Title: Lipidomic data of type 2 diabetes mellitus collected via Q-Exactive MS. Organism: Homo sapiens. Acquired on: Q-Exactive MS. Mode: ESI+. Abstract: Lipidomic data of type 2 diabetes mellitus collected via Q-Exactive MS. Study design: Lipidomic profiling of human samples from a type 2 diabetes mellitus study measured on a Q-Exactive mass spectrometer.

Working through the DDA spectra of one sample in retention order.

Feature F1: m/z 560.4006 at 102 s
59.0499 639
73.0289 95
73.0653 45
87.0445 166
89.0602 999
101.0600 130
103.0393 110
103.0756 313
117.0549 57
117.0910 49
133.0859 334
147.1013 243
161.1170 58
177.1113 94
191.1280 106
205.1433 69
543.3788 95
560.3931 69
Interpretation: Likely formula C26H54O11 ([M+NH4]+, ion C26H58NO11+). Likely class: Organooxygen compounds. Confidence 0.95.
Peak assignments: m/z 59.0499 C3H7O+; m/z 73.0289 C3H5O2+; m/z 73.0653 C4H9O+; m/z 87.0445 C4H7O2+; m/z 89.0602 C4H9O2+; m/z 101.0600 C5H9O2+; m/z 103.0393 C4H7O3+; m/z 103.0756 C5H11O2+; m/z 117.0549 C5H9O3+; m/z 117.0910 C6H13O2+; m/z 133.0859 C6H13O3+; m/z 147.1013 C7H15O3+; m/z 161.1170 C8H17O3+; m/z 191.1280 C9H19O4+; m/z 205.1433 C10H21O4+

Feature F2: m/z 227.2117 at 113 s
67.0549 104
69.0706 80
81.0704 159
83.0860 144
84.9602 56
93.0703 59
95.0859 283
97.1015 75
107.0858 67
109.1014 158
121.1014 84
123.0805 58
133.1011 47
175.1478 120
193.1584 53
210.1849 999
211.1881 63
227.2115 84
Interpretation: The ion is C13H27N2O+. Confidence 0.97.
Peak assignments: m/z 67.0549 C5H7+; m/z 69.0706 C5H9+; m/z 81.0704 C6H9+; m/z 83.0860 C6H11+; m/z 93.0703 C7H9+; m/z 95.0859 C7H11+; m/z 97.1015 C7H13+; m/z 107.0858 C8H11+; m/z 109.1014 C8H13+; m/z 121.1014 C9H13+; m/z 123.0805 C8H11O+; m/z 210.1849 C13H24NO+; m/z 227.2115 C13H27N2O+ (precursor)

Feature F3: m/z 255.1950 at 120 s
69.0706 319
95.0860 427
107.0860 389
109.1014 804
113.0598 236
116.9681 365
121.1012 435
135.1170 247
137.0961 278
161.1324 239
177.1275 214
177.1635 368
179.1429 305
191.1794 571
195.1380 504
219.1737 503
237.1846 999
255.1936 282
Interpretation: The ion is C15H27O3+. Confidence 1.00.
Peak assignments: m/z 69.0706 C5H9+; m/z 95.0860 C7H11+; m/z 107.0860 C8H11+; m/z 109.1014 C8H13+; m/z 113.0598 C6H9O2+; m/z 121.1012 C9H13+; m/z 135.1170 C10H15+; m/z 137.0961 C9H13O+; m/z 161.1324 C12H17+; m/z 177.1275 C12H17O+; m/z 177.1635 C13H21+; m/z 179.1429 C12H19O+; m/z 191.1794 C14H23+; m/z 195.1380 C12H19O2+; m/z 237.1846 C15H25O2+; m/z 255.1936 C15H27O3+ (precursor)

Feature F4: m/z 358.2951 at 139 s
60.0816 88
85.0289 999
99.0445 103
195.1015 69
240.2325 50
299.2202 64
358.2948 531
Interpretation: The ion is C20H40NO4+. Likely class: Fatty Acyls. Confidence 1.00.
Peak assignments: m/z 60.0816 C3H10N+; m/z 85.0289 C4H5O2+; m/z 99.0445 C5H7O2+; m/z 195.1015 C11H15O3+; m/z 240.2325 C15H30NO+; m/z 358.2948 C20H40NO4+ (precursor)

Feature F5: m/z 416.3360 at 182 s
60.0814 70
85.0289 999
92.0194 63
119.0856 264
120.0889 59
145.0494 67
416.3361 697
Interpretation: Lipid: CAR 16:0;O (C23H45NO5, [M+H]+). The places of the oxygens and of any double bond are not determined.
Peak assignments: m/z 60.0814 C3H10N+; m/z 85.0289 C4H5O2+; m/z 119.0856 C9H11+; m/z 145.0494 C6H9O4+; m/z 416.3361 C23H46NO5+ (precursor)

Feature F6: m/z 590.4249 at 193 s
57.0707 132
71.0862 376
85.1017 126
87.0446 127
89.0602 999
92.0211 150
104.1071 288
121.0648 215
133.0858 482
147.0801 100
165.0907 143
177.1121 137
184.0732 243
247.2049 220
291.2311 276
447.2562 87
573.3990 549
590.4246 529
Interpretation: The ion is C31H60NO9+. Confidence 0.90.
Peak assignments: m/z 57.0707 C4H9+; m/z 71.0862 C5H11+; m/z 85.1017 C6H13+; m/z 87.0446 C4H7O2+; m/z 121.0648 C8H9O+; m/z 147.0801 C10H11O+; m/z 165.0907 C10H13O2+; m/z 184.0732 C9H12O4+•; m/z 590.4246 C31H60NO9+ (precursor)

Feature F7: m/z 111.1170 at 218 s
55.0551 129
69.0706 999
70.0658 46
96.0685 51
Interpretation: The ion is C8H15+. Confidence 1.00.
Peak assignments: m/z 55.0551 C4H7+; m/z 69.0706 C5H9+

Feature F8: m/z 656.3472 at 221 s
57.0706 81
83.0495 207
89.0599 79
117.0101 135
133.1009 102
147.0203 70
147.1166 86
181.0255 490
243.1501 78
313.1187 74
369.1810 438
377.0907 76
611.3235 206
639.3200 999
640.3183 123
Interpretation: Ion C35H43FN9O3+; neutral C35H42FN9O3, RDBE 19; structure open.
Peak assignments: m/z 57.0706 C4H9+; m/z 83.0495 C5H7O+; m/z 117.0101 C3H2FN2O2+; m/z 133.1009 C10H13+; m/z 147.0203 C4H4FN2O3+; m/z 147.1166 C11H15+; m/z 369.1810 C14H22FN8O3+; m/z 377.0907 C17H10FN8O2+; m/z 639.3200 C35H40FN8O3+; m/z 640.3183 C34H39FN9O3+

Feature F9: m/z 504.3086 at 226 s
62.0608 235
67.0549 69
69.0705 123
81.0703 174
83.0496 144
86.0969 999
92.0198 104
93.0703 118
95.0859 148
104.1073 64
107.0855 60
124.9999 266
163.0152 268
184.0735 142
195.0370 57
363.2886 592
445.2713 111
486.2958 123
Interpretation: The ion is C25H47NO7P+. Likely class: Glycerophospholipids. Confidence 0.91.
Peak assignments: m/z 62.0608 C2H8NO+; m/z 67.0549 C5H7+; m/z 69.0705 C5H9+; m/z 81.0703 C6H9+; m/z 83.0496 C5H7O+; m/z 86.0969 C5H12N+; m/z 93.0703 C7H9+; m/z 95.0859 C7H11+; m/z 104.1073 C5H14NO+; m/z 107.0855 C8H11+; m/z 124.9999 C2H6O4P+; m/z 163.0152 C5H8O4P+; m/z 184.0735 C5H15NO4P+; m/z 445.2713 C23H42O6P+

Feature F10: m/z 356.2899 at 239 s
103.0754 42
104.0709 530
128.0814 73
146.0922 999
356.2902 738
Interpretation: Likely formula C19H37N3O3 ([M+H]+, ion C19H38N3O3+). Confidence 0.96.
Peak assignments: m/z 103.0754 C5H11O2+; m/z 104.0709 C4H10NO2+; m/z 128.0814 C5H10N3O+; m/z 146.0922 C5H12N3O2+; m/z 356.2902 C19H38N3O3+ (precursor)
Chance of each structure for C19H37N3O3 [M+H]+: CCCCCCCCCCCCCC(=O)NC(=N)N(C)CC(=O)OC (in silico) (0.15); not listed (0.85)

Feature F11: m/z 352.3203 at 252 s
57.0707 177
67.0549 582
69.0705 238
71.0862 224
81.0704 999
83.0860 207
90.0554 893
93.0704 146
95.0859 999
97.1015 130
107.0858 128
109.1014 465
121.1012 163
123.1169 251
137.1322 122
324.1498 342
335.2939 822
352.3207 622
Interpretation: The ion is C22H42NO2+. Confidence 0.92.
Peak assignments: m/z 57.0707 C4H9+; m/z 67.0549 C5H7+; m/z 69.0705 C5H9+; m/z 71.0862 C5H11+; m/z 81.0704 C6H9+; m/z 83.0860 C6H11+; m/z 90.0554 C3H8NO2+; m/z 93.0704 C7H9+; m/z 95.0859 C7H11+; m/z 97.1015 C7H13+; m/z 107.0858 C8H11+; m/z 109.1014 C8H13+; m/z 121.1012 C9H13+; m/z 123.1169 C9H15+; m/z 137.1322 C10H17+; m/z 352.3207 C22H42NO2+ (precursor)

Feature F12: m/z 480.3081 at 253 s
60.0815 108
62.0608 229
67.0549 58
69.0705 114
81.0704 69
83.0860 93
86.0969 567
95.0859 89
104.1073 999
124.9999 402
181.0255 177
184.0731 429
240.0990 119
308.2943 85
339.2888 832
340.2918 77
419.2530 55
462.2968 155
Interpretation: The ion is C23H47NO7P+. Likely class: Glycerophospholipids. Confidence 1.00.
Peak assignments: m/z 60.0815 C3H10N+; m/z 62.0608 C2H8NO+; m/z 67.0549 C5H7+; m/z 69.0705 C5H9+; m/z 81.0704 C6H9+; m/z 83.0860 C6H11+; m/z 86.0969 C5H12N+; m/z 95.0859 C7H11+; m/z 104.1073 C5H14NO+; m/z 124.9999 C2H6O4P+; m/z 181.0255 C5H10O5P+; m/z 184.0731 C5H15NO4P+

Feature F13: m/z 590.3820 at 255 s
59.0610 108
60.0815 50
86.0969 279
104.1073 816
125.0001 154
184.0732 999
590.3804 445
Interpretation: Likely formula C30H56NO8P ([M+H]+, ion C30H57NO8P+). Likely class: Glycerophospholipids. Confidence 0.96.
Peak assignments: m/z 60.0815 C3H10N+; m/z 86.0969 C5H12N+; m/z 104.1073 C5H14NO+; m/z 125.0001 C2H6O4P+; m/z 184.0732 C5H15NO4P+; m/z 590.3804 C30H57NO8P+ (precursor)
Chance of each structure for C30H56NO8P [M+H]+: CCCCCc1oc(CCCCCCCCCCC(=O)OCC(O)COP(=O)([O-])OCC[N+](C)(C)C)c(C)c1C (in silico) (0.14); CCCCCc1oc(CCCCCCCCCCC(=O)OC(CO)COP(=O)([O-])OCC[N+](C)(C)C)c(C)c1C (in silico) (0.06); not listed (0.80)

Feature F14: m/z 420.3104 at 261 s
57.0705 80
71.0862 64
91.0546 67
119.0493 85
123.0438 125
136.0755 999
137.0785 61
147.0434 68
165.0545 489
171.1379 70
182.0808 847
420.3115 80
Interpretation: Level 2: Tyr-C16:0 | C25H41NO4 | [M+H]+ | CCCCCCCCCCCCCCCC(=O)NC(Cc1ccc(O)cc1)C(=O)O Branching and double-bond position are not determined by this spectrum. Class: Organic acids and derivatives > Carboxylic acids and derivatives.
Peak assignments: m/z 57.0705 C4H9+; m/z 71.0862 C5H11+; m/z 91.0546 C7H7+; m/z 119.0493 C8H7O+; m/z 123.0438 C7H7O2+; m/z 136.0755 C8H10NO+; m/z 165.0545 C9H9O3+; m/z 182.0808 C9H12NO3+; m/z 420.3115 C25H42NO4+ (precursor)

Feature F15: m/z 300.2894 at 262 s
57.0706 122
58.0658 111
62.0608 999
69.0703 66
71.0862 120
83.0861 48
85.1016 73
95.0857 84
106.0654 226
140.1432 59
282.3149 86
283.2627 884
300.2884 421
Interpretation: Lipid: NAE 16:0 (C18H37NO2, [M+H]+).
Peak assignments: m/z 57.0706 C4H9+; m/z 58.0658 C3H8N+; m/z 62.0608 C2H8NO+; m/z 69.0703 C5H9+; m/z 71.0862 C5H11+; m/z 83.0861 C6H11+; m/z 85.1016 C6H13+; m/z 95.0857 C7H11+; m/z 140.1432 C9H18N+; m/z 300.2884 C18H38NO2+ (precursor)

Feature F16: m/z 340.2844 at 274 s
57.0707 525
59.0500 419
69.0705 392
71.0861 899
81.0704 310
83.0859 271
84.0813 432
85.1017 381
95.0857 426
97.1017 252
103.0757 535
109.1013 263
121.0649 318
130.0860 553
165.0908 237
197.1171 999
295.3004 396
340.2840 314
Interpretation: The ion is C20H38NO3+. Confidence 1.00.
Peak assignments: m/z 57.0707 C4H9+; m/z 59.0500 C3H7O+; m/z 69.0705 C5H9+; m/z 71.0861 C5H11+; m/z 81.0704 C6H9+; m/z 83.0859 C6H11+; m/z 85.1017 C6H13+; m/z 95.0857 C7H11+; m/z 97.1017 C7H13+; m/z 103.0757 C5H11O2+; m/z 109.1013 C8H13+; m/z 121.0649 C8H9O+; m/z 165.0908 C10H13O2+; m/z 197.1171 C11H17O3+; m/z 340.2840 C20H38NO3+ (precursor)

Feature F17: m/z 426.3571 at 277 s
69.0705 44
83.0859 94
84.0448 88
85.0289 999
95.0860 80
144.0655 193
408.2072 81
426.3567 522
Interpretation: [M+H]+ of CAR 18:1, C25H47NO4 (rule-based lipid annotation).
Peak assignments: m/z 69.0705 C5H9+; m/z 83.0859 C6H11+; m/z 84.0448 C4H6NO+; m/z 85.0289 C4H5O2+; m/z 95.0860 C7H11+; m/z 144.0655 C6H10NO3+; m/z 426.3567 C25H48NO4+ (precursor)

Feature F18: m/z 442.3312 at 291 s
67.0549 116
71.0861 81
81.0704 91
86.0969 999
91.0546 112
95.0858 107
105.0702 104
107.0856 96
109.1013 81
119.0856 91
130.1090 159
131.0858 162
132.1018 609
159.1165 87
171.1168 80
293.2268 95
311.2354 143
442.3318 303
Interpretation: Likely formula C28H43NO3 ([M+H]+, ion C28H44NO3+). Likely class: Carboxylic acids and derivatives. Confidence 0.92.
Peak assignments: m/z 67.0549 C5H7+; m/z 71.0861 C5H11+; m/z 81.0704 C6H9+; m/z 86.0969 C5H12N+; m/z 91.0546 C7H7+; m/z 95.0858 C7H11+; m/z 105.0702 C8H9+; m/z 107.0856 C8H11+; m/z 109.1013 C8H13+; m/z 119.0856 C9H11+; m/z 131.0858 C10H11+; m/z 132.1018 C6H14NO2+; m/z 159.1165 C12H15+; m/z 171.1168 C13H15+; m/z 293.2268 C22H29+; m/z 442.3318 C28H44NO3+ (precursor)

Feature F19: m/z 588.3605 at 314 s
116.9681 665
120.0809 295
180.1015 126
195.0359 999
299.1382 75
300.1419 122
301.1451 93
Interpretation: Unassigned.

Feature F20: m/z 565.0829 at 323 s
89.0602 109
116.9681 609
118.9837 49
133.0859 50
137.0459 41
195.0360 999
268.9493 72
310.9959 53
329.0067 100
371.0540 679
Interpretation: Unassigned.

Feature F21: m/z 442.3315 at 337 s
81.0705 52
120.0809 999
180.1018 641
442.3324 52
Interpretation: Level 3: related to FA 19:1 amide of phenylalanine, with -H2 (-2.0157 Da). That gives C28H43NO3 ([M+H]+). Most simply two fewer hydrogens (one more ring or double bond), position undetermined.
Peak assignments: m/z 81.0705 C6H9+; m/z 120.0809 C8H10N+; m/z 180.1018 C10H14NO2+; m/z 442.3324 C28H44NO3+ (precursor)

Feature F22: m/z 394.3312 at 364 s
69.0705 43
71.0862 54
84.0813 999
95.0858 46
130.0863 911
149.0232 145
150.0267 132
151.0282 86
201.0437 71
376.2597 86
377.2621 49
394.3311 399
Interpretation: The ion is C24H44NO3+. Likely class: Carboxylic acids and derivatives. Confidence 0.99.
Peak assignments: m/z 69.0705 C5H9+; m/z 71.0862 C5H11+; m/z 84.0813 C5H10N+; m/z 95.0858 C7H11+; m/z 130.0863 C6H12NO2+; m/z 394.3311 C24H44NO3+ (precursor)

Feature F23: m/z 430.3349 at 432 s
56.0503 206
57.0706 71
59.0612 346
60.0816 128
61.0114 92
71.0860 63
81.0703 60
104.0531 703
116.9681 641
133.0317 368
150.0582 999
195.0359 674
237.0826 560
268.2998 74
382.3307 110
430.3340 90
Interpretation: Likely formula C24H47NO3S ([M+H]+, ion C24H48NO3S+). Likely class: Carboxylic acids and derivatives. Confidence 0.99.
Peak assignments: m/z 56.0503 C3H6N+; m/z 57.0706 C4H9+; m/z 60.0816 C3H10N+; m/z 61.0114 C2H5S+; m/z 71.0860 C5H11+; m/z 81.0703 C6H9+; m/z 104.0531 C4H10NS+; m/z 133.0317 C5H9O2S+; m/z 150.0582 C5H12NO2S+; m/z 268.2998 C18H38N+; m/z 430.3340 C24H48NO3S+ (precursor)
Chance of each structure for C24H47NO3S [M+H]+: Met-C19:0, CCCCCCCCCCCCCCCCCCC(=O)NC(CCSC)C(=O)O (in silico) (0.12); not listed (0.88)

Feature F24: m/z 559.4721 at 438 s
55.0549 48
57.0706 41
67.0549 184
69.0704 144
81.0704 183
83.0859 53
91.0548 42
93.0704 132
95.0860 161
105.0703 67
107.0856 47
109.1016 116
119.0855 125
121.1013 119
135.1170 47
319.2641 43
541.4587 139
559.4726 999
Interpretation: Best ion formula, uncertain: C36H63O4+. Confidence 0.82.
Peak assignments: m/z 55.0549 C4H7+; m/z 57.0706 C4H9+; m/z 67.0549 C5H7+; m/z 69.0704 C5H9+; m/z 81.0704 C6H9+; m/z 83.0859 C6H11+; m/z 91.0548 C7H7+; m/z 93.0704 C7H9+; m/z 95.0860 C7H11+; m/z 105.0703 C8H9+; m/z 107.0856 C8H11+; m/z 109.1016 C8H13+; m/z 119.0855 C9H11+; m/z 121.1013 C9H13+; m/z 135.1170 C10H15+; m/z 319.2641 C21H35O2+; m/z 559.4726 C36H63O4+ (precursor)

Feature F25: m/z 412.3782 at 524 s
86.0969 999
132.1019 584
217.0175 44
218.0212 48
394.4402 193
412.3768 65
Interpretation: The ion is C25H50NO3+. Likely class: Carboxylic acids and derivatives. Confidence 1.00.
Peak assignments: m/z 86.0969 C5H12N+; m/z 132.1019 C6H14NO2+; m/z 412.3768 C25H50NO3+ (precursor)

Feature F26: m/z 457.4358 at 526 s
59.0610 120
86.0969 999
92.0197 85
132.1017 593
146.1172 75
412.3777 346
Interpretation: Likely formula C27H53NO3 ([M+NH4]+, ion C27H57N2O3+). Likely class: Carboxylic acids and derivatives. Confidence 0.97.
Peak assignments: m/z 59.0610 C2H7N2+; m/z 86.0969 C5H12N+; m/z 132.1017 C6H14NO2+; m/z 146.1172 C7H16NO2+
Chance of each structure for C27H53NO3 [M+NH4]+: 2-(henicosanoylamino)-4-methylpentanoic acid, CCCCCCCCCCCCCCCCCCCCC(=O)NC(CC(C)C)C(=O)O (in silico) (0.17); 2-(henicosanoylamino)-3-methylpentanoic acid, CCCCCCCCCCCCCCCCCCCCC(=O)NC(C(=O)O)C(C)CC (in silico) (0.03); not listed (0.80)

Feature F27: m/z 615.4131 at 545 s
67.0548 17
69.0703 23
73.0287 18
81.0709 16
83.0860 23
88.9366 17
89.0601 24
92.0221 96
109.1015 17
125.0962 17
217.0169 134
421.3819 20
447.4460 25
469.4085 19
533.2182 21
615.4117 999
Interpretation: Likely formula C37H56N2O4 ([M+Na]+, ion C37H56N2NaO4+). Likely class: Carboxylic acids and derivatives. This ion alone may not settle the call. Confidence 0.90.
Peak assignments: m/z 67.0548 C5H7+; m/z 69.0703 C5H9+; m/z 73.0287 C3H5O2+; m/z 81.0709 C6H9+; m/z 83.0860 C6H11+; m/z 109.1015 C8H13+; m/z 125.0962 C8H13O+; m/z 615.4117 C37H56N2NaO4+ (precursor)

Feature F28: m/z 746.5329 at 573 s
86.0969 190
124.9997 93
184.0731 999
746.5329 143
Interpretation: [M+H]+ of PC 32:2;O, C40H76NO9P. Confidence 0.97.
Peak assignments: m/z 86.0969 C5H12N+; m/z 124.9997 C2H6O4P+; m/z 184.0731 C5H15NO4P+; m/z 746.5329 C40H77NO9P+ (precursor)

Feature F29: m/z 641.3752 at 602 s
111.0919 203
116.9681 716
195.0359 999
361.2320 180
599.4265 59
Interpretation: No confident match or formula.
